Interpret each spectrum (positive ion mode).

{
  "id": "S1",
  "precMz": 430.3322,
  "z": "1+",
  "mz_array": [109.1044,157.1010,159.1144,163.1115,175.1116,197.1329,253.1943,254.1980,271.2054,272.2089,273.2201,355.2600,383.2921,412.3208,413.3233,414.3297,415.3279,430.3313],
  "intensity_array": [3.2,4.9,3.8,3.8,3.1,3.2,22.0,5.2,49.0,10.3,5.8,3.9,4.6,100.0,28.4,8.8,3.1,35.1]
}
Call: Ion formula C27H44NO3+; adduct and structure open. Likely class: Steroids and steroid derivatives. It comes off at 2.9 min.
Assigned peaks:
157.1010 C12H13+
253.1943 C19H25+
271.2054 C19H27O+
273.2201 C19H29O+
383.2921 C26H39O2+
412.3208 C27H42NO2+
430.3313 C27H44NO3+ (precursor)

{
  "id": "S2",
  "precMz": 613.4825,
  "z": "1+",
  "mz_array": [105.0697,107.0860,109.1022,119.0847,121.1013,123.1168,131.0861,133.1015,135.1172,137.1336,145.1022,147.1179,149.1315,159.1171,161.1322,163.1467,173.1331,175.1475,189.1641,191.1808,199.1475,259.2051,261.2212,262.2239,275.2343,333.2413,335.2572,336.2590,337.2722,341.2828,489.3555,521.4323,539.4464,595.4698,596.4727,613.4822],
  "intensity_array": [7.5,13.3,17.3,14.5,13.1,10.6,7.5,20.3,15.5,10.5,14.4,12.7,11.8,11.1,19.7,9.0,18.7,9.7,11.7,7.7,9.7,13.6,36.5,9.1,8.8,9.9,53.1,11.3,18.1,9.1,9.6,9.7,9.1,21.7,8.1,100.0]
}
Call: Ion C39H65O5+, likely [M+H]+ of C39H64O5; structure open. Likely class: Glycerolipids. It comes off at 8.3 min.
Assigned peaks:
105.0697 C8H9+
107.0860 C8H11+
109.1022 C8H13+
119.0847 C9H11+
121.1013 C9H13+
123.1168 C9H15+
131.0861 C10H11+
133.1015 C10H13+
135.1172 C10H15+
137.1336 C10H17+
145.1022 C11H13+
147.1179 C11H15+
149.1315 C11H17+
159.1171 C12H15+
161.1322 C12H17+
163.1467 C12H19+
173.1331 C13H17+
175.1475 C13H19+
189.1641 C14H21+
191.1808 C14H23+
199.1475 C15H19+
259.2051 C18H27O+
261.2212 C18H29O+
333.2413 C21H33O3+
335.2572 C21H35O3+
337.2722 C21H37O3+
341.2828 C24H37O+
489.3555 C30H49O5+
521.4323 C36H57O2+
539.4464 C36H59O3+
595.4698 C39H63O4+
613.4822 C39H65O5+ (precursor)

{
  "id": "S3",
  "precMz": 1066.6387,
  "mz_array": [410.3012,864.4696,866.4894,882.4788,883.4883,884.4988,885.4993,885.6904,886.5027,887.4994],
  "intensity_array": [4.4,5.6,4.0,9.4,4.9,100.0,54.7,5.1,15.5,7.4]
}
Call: Unknown. It comes off at 3.0 min.

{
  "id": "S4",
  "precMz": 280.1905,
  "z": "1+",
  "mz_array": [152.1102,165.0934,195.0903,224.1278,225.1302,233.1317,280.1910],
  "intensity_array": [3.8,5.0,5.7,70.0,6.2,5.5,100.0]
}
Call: Ion C16H26NO3+, likely [M+H]+ of C16H25NO3; structure open. It comes off at 5.8 min.
Assigned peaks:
224.1278 C12H18NO3+
280.1910 C16H26NO3+ (precursor)

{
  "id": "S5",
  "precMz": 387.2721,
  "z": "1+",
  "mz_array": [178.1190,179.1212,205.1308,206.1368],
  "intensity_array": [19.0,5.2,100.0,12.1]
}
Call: Ion formula C20H36N4NaO2+; adduct and structure open. It comes off at 3.1 min.
Assigned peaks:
205.1308 C10H18N2NaO+

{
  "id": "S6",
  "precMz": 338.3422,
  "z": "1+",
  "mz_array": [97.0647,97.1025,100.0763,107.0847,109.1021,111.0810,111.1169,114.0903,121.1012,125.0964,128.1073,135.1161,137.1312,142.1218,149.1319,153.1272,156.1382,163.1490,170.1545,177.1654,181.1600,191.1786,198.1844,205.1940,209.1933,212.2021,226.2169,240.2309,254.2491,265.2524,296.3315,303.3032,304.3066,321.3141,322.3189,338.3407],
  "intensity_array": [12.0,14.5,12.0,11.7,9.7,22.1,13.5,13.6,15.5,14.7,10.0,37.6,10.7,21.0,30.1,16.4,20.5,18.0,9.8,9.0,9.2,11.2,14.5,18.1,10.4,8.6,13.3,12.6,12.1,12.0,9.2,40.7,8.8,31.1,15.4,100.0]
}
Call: Lipid FA 22:1 amide (C22H43NO, [M+H]+); chains and positions are not fixed. It comes off at 8.6 min.
Assigned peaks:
97.0647 C6H9O+
97.1025 C7H13+
100.0763 C5H10NO+
107.0847 C8H11+
109.1021 C8H13+
111.0810 C7H11O+
111.1169 C8H15+
114.0903 C6H12NO+
121.1012 C9H13+
125.0964 C8H13O+
128.1073 C7H14NO+
135.1161 C10H15+
137.1312 C10H17+
142.1218 C8H16NO+
149.1319 C11H17+
153.1272 C10H17O+
156.1382 C9H18NO+
163.1490 C12H19+
170.1545 C10H20NO+
181.1600 C12H21O+
198.1844 C12H24NO+
212.2021 C13H26NO+
226.2169 C14H28NO+
240.2309 C15H30NO+
254.2491 C16H32NO+
265.2524 C18H33O+
296.3315 C20H42N+
303.3032 C22H39+
321.3141 C22H41O+
338.3407 C22H44NO+ (precursor)

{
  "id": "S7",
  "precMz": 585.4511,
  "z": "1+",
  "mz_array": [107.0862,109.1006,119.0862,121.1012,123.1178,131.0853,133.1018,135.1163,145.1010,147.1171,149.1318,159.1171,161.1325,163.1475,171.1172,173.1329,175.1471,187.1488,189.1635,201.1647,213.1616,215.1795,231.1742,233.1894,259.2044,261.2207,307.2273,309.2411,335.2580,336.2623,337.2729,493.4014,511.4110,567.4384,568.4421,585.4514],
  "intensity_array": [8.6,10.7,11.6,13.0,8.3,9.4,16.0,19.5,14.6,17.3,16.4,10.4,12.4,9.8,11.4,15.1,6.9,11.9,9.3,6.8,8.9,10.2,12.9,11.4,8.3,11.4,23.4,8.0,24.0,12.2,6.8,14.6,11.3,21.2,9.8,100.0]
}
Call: Tentative composition C37H61O5+. It comes off at 8.5 min.
Assigned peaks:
107.0862 C8H11+
109.1006 C8H13+
119.0862 C9H11+
121.1012 C9H13+
123.1178 C9H15+
131.0853 C10H11+
133.1018 C10H13+
135.1163 C10H15+
145.1010 C11H13+
147.1171 C11H15+
149.1318 C11H17+
159.1171 C12H15+
161.1325 C12H17+
163.1475 C12H19+
171.1172 C13H15+
173.1329 C13H17+
175.1471 C13H19+
187.1488 C14H19+
189.1635 C14H21+
201.1647 C15H21+
215.1795 C16H23+
231.1742 C16H23O+
233.1894 C16H25O+
259.2044 C18H27O+
261.2207 C18H29O+
307.2273 C19H31O3+
309.2411 C19H33O3+
335.2580 C21H35O3+
337.2729 C21H37O3+
493.4014 C34H53O2+
511.4110 C34H55O3+
567.4384 C37H59O4+
585.4514 C37H61O5+ (precursor)

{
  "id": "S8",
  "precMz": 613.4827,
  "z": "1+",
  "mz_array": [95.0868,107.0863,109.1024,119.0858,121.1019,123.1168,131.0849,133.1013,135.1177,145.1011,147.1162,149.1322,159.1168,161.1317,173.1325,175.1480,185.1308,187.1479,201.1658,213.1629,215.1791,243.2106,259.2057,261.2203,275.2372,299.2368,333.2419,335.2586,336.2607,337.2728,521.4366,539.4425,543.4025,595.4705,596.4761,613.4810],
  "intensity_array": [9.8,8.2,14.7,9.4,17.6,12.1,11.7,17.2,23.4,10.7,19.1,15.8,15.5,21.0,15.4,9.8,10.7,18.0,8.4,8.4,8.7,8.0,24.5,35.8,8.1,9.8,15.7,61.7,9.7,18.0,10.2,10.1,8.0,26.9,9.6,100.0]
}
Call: Ion C39H65O5+, likely [M+H]+ of C39H64O5; structure open. Likely class: Glycerolipids. It comes off at 8.3 min.
Assigned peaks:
95.0868 C7H11+
107.0863 C8H11+
109.1024 C8H13+
119.0858 C9H11+
121.1019 C9H13+
123.1168 C9H15+
131.0849 C10H11+
133.1013 C10H13+
135.1177 C10H15+
145.1011 C11H13+
147.1162 C11H15+
149.1322 C11H17+
159.1168 C12H15+
161.1317 C12H17+
173.1325 C13H17+
175.1480 C13H19+
187.1479 C14H19+
213.1629 C16H21+
215.1791 C16H23+
243.2106 C18H27+
259.2057 C18H27O+
261.2203 C18H29O+
275.2372 C19H31O+
299.2368 C21H31O+
333.2419 C21H33O3+
335.2586 C21H35O3+
337.2728 C21H37O3+
521.4366 C36H57O2+
539.4425 C36H59O3+
543.4025 C34H55O5+
595.4705 C39H63O4+
613.4810 C39H65O5+ (precursor)

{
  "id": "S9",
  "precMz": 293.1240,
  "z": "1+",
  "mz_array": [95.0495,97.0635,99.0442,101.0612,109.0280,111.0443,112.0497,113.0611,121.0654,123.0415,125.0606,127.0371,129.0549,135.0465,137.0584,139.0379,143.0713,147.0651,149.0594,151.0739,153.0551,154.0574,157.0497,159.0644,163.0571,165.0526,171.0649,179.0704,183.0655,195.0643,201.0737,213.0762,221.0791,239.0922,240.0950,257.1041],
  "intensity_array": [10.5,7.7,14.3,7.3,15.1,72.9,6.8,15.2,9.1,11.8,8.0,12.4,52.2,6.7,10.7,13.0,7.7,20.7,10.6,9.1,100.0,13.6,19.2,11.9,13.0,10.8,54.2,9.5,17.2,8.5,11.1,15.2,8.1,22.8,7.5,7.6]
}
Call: Ion formula C12H21O8+; adduct and structure open. It comes off at 3.5 min.
Assigned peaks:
95.0495 C6H7O+
97.0635 C6H9O+
99.0442 C5H7O2+
109.0280 C6H5O2+
111.0443 C6H7O2+
121.0654 C8H9O+
125.0606 C7H9O2+
129.0549 C6H9O3+
137.0584 C8H9O2+
139.0379 C7H7O3+
143.0713 C7H11O3+
147.0651 C6H11O4+
149.0594 C9H9O2+
153.0551 C8H9O3+
157.0497 C7H9O4+
159.0644 C7H11O4+
171.0649 C8H11O4+
179.0704 C10H11O3+
183.0655 C9H11O4+
195.0643 C10H11O4+
213.0762 C10H13O5+
221.0791 C12H13O4+
239.0922 C12H15O5+

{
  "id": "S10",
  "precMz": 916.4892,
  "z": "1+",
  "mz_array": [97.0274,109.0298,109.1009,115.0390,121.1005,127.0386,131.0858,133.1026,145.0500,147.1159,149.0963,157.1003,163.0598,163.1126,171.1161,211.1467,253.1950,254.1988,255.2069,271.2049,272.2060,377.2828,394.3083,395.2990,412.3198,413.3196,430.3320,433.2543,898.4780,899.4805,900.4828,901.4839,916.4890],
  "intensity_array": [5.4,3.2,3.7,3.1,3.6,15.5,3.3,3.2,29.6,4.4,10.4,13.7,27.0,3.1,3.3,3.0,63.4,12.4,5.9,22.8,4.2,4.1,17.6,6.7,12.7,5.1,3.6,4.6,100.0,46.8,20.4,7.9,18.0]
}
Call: Ion C45H74NO18+, likely [M+H]+ of C45H73NO18; structure open. It comes off at 2.8 min.
Assigned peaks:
97.0274 C5H5O2+
127.0386 C6H7O3+
145.0500 C6H9O4+
147.1159 C11H15+
149.0963 C10H13O+
157.1003 C12H13+
163.0598 C6H11O5+
253.1950 C19H25+
271.2049 C19H27O+
377.2828 C27H37O+
394.3083 C27H40NO+
395.2990 C20H43O7+
412.3198 C27H42NO2+
413.3196 C31H41+
433.2543 C32H33O+
898.4780 C45H72NO17+
916.4890 C45H74NO18+ (precursor)
Possible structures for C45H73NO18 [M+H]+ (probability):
11% CC1CNC2(OC3CC4C5CC=C6CC(OC7OC(CO)C(OC8OC(CO)C(O)C(O)C8OC8OC(CO)C(O)C(O)C8O)C(O)C7O)CCC6(C)C5CCC4(C)C3C2C)C(O)C1 (in silico)
8% CC1CNC2(OC3CC4C5CC=C6CC(OC7OC(CO)C(O)C(OC8OC(CO)C(O)C(O)C8O)C7OC7OC(CO)C(O)C(O)C7O)CCC6(C)C5CCC4(C)C3C2C)C(O)C1 (in silico)
81% not listed

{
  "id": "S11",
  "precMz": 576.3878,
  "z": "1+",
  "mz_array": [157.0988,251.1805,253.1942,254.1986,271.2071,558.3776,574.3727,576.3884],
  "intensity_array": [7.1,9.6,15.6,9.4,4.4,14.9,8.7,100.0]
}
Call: Ion C33H54NO7+, likely [M+H]+ of C33H53NO7; structure open. Likely class: Steroids and steroid derivatives. It comes off at 3.3 min.
Assigned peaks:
251.1805 C19H23+
253.1942 C19H25+
271.2071 C19H27O+
558.3776 C33H52NO6+
576.3884 C33H54NO7+ (precursor)
Possible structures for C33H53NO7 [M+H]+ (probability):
46% 3beta-{O-glucopyranosyloxy}-22alphaN-spirosol-5-ene, CC1CCC2(NC1)OC1CC3C4CC=C5CC(OC6OC(CO)C(O)C(O)C6O)CCC5(C)C4CCC3(C)C1C2C
9% CC1CC(O)C2C(C)C3C(CC4C5CC=C6CC(OC7OC(CO)C(O)C(O)C7O)CCC6(C)C5CCC43C)N2C1
4% CC1CCC(C(C)C2C(O)CC3C4CC=C5CC(OC6OC(CO)C(O)C(O)C6O)CCC5(C)C4CCC32C)=NC1
41% not listed

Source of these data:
Organism: Solanum umbelliferum
MS platform: maXis
Preparation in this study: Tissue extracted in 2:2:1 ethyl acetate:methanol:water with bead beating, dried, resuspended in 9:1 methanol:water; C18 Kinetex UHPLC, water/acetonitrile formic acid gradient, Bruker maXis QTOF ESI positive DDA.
Method: maXis QTOF, C18, positive mode
Material: leaf
Dataset: 3D Nightshade MaXis
